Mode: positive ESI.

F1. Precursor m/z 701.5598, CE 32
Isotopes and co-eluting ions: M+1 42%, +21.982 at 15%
(86.0964) 10 C5H12N+
(125.0000) 7 C2H6O4P+
(184.0734) 100 C5H15NO4P+
Interpretation: Lipid: SM 34:2;O2 (C39H77N2O6P, [M+H]+). It comes off at 17.5 min.

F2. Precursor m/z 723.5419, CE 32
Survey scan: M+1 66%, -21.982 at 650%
(60.0486) 3
(71.0730) 5
(81.0699) 2
(86.0964) 47 C5H12N+
(95.0856) 2
(146.9818) 48 C2H5NaO4P+
(280.2626) 3
(500.4815) 5
(540.4749) 100 C34H63NNaO2+ (loss of C5H14NO4P)
(664.4675) 56 C36H68NNaO6P+ (loss of C3H9N)
(723.5410) 28 C39H77N2NaO6P+ precursor
Interpretation: Composition C39H77N2NaO6P+; not identified further. Estimated probability 0.99. It comes off at 17.5 min.

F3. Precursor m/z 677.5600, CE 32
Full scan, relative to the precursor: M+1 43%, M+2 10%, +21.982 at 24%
(86.0964) 9 C5H12N+
(125.0000) 6 C2H6O4P+
(184.0735) 100 C5H15NO4P+
Interpretation: Level 3: SM 32:0;O2 | C37H77N2O6P | [M+H]+. It comes off at 17.6 min.

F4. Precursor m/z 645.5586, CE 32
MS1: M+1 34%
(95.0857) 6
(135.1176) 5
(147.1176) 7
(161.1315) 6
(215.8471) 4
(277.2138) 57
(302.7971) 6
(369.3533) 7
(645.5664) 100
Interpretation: Not annotated. It comes off at 17.6 min.

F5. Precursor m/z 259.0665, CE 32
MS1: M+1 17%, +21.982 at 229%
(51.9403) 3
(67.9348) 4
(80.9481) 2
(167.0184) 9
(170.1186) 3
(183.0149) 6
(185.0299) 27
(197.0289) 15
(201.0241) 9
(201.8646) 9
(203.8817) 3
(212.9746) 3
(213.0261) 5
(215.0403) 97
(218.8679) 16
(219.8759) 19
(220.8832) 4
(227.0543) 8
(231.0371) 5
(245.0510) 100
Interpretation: Unassigned. It comes off at 17.7 min.

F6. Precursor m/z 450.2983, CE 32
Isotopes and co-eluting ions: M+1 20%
(50.0298) 3
(50.0355) 1
(57.0701) 3 C4H9+
(71.0731) 4
(71.0855) 2 C5H11+
(81.0700) 1
(85.1013) 1
(86.0965) 41 C5H12N+
(95.0855) 2 C7H11+
(98.9834) 1
(109.1013) 1
(125.0000) 13 C2H6O4P+
(136.9996) 2
(163.0155) 19 C5H8O4P+
(163.0454) 1
(181.0259) 4 C5H10O5P+
(184.0743) 5 C5H15NO4P+
(255.2329) 2 C16H31O2+ (loss of C6H14NO4P)
(302.7532) 1
(303.8044) 1
(391.2267) 13
(450.2982) 100 C22H45NO6P+ precursor
Interpretation: Composition C22H45NO6P+; not identified further. Estimated probability 0.98. It comes off at 17.7 min.

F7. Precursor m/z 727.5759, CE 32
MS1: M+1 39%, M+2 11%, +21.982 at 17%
(86.0965) 10 C5H12N+
(125.0001) 7 C2H6O4P+
(184.0735) 100 C5H15NO4P+
Interpretation: Fragments are those of a sphingomyelin. Mass fits SM 36:3;O2, C41H79N2O6P, as [M+H]+. It comes off at 17.7 min.

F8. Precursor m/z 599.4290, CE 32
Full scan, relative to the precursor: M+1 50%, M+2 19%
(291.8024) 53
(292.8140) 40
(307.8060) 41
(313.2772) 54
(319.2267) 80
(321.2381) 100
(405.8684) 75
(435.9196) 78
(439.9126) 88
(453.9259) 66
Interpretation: No confident match or formula. It comes off at 17.6 min.

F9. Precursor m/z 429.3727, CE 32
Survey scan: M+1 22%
(57.0701) 9 C4H9+
(69.0697) 2
(71.0856) 8 C5H11+
(81.0701) 3
(83.0853) 2
(85.1013) 4 C6H13+
(95.0855) 5 C7H11+
(109.1011) 3
(135.0812) 2
(137.0961) 3
(149.0961) 11 C10H13O+
(163.1118) 20 C11H15O+
(165.0911) 100 C10H13O2+
(175.1114) 6 C12H15O+
(177.0916) 13 C11H13O2+
(187.1118) 3
(189.1285) 2
(191.1072) 12 C12H15O2+
(201.1268) 4
(205.1222) 13 C13H17O2+
(215.1427) 2
(219.1381) 6 C14H19O2+
(233.1528) 4
(289.2155) 2
(401.3426) 3
(411.3551) 2
(429.3737) 51 C29H49O2+ precursor
Interpretation: Composition C29H49O2+; not identified further. Class: Prenol lipids. Estimated probability 0.98. It comes off at 17.6 min.

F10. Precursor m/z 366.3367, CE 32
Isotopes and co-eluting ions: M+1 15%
(55.0546) 3
(67.0544) 13 C5H7+
(69.0701) 8 C5H9+
(80.9480) 6
(81.0699) 21 C6H9+
(83.0859) 5 C6H11+
(93.0698) 3
(95.0856) 19 C7H11+
(107.0859) 3
(109.1017) 9 C8H13+
(123.1173) 4 C9H15+
(133.1002) 2
(138.0554) 8
(168.0658) 5
(202.8697) 3
(203.8733) 7
(218.8694) 7
(219.8676) 11
(220.8721) 4
(221.8834) 7
(307.2629) 100 C20H35O2+ (loss of C3H9N)
(319.9215) 6
(320.9199) 2
(334.1746) 3
(335.1667) 2
(336.9297) 3
(337.9331) 30
(338.9336) 8
(366.3375) 97 C23H44NO2+ precursor
Interpretation: Ion C23H44NO2+, likely [M]+ of C23H44NO2; structure open. Estimated probability 0.94. It comes off at 17.7 min.

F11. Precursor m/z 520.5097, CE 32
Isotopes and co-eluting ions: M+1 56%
(82.0653) 4
(184.0741) 3
(252.2685) 10 C17H34N+
(256.2643) 2
(264.2686) 100 C18H34N+
(282.2791) 13 C18H36NO+
(520.5172) 6
Interpretation: Composition C34H66NO2+; not identified further. Estimated probability 1.00. It comes off at 17.6 min.

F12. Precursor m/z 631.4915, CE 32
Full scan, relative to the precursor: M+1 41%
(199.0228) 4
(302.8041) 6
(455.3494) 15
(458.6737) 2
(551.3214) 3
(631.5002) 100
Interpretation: Unknown. It comes off at 17.6 min.

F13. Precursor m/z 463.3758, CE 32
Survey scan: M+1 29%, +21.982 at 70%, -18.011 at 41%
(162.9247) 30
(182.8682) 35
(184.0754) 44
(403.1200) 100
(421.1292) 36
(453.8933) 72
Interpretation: Not annotated. It comes off at 17.7 min.

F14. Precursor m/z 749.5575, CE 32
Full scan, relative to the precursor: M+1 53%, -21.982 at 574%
(62.9380) 2
(62.9463) 2
(71.0731) 4
(86.0964) 36 C5H12N+
(146.9820) 38 C2H5NaO4P+
(184.0730) 7
(526.4988) 4 C36H64NO+
(566.4911) 100
(690.4832) 54 C38H70NNaO6P+ (loss of C3H9N)
(749.5566) 26 C41H79N2NaO6P+ precursor
Interpretation: Ion C41H79N2NaO6P+, likely [M+Na]+ of C41H79N2O6P; structure open. Class: Sphingolipids. Estimated probability 0.97. It comes off at 17.7 min.

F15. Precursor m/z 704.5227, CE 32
(86.0964) 9 C5H12N+
(125.0000) 7 C2H6O4P+
(184.0735) 100 C5H15NO4P+
(185.0767) 8
(186.0780) 5
Interpretation: Ion C38H75NO8P+, likely [M+H]+ of C38H74NO8P; structure open. Estimated probability 0.97. It comes off at 17.6 min.

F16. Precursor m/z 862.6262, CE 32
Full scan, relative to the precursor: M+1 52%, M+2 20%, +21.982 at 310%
(82.0655) 3 C5H8N+
(252.2686) 9 C17H34N+
(264.2686) 100 C18H34N+
(282.2791) 11 C18H36NO+
(502.4988) 7 C34H64NO+
(520.5093) 29 C34H66NO2+
(844.6204) 3
Interpretation: Hex2Cer 18:1;O2/16:0, C46H87NO13, [M+H]+ (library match). It comes off at 17.6 min.

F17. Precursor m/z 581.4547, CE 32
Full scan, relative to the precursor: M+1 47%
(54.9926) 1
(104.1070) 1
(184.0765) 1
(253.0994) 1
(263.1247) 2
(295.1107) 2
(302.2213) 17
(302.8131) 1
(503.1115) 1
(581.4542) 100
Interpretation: No annotation. It comes off at 17.6 min.

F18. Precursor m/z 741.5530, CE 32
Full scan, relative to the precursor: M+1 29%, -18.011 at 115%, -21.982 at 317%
(62.0503) 3
(62.0567) 2
(71.0735) 3
(86.0965) 32 C5H12N+
(146.9819) 11 C2H5NaO4P+
(184.0746) 6
(289.2498) 2
(302.7736) 3
(558.4869) 100
(682.4788) 57 C36H70NNaO7P+ (loss of C3H9N)
(741.5507) 28 C39H79N2NaO7P+ precursor
Interpretation: Ion C39H79N2NaO7P+, likely [M+Na]+ of C39H79N2O7P; structure open. Estimated probability 0.98. It comes off at 17.7 min.

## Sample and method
Organism: Homo sapiens
Acquired on: Thermo Q Exactive HF-X Orbitrap
This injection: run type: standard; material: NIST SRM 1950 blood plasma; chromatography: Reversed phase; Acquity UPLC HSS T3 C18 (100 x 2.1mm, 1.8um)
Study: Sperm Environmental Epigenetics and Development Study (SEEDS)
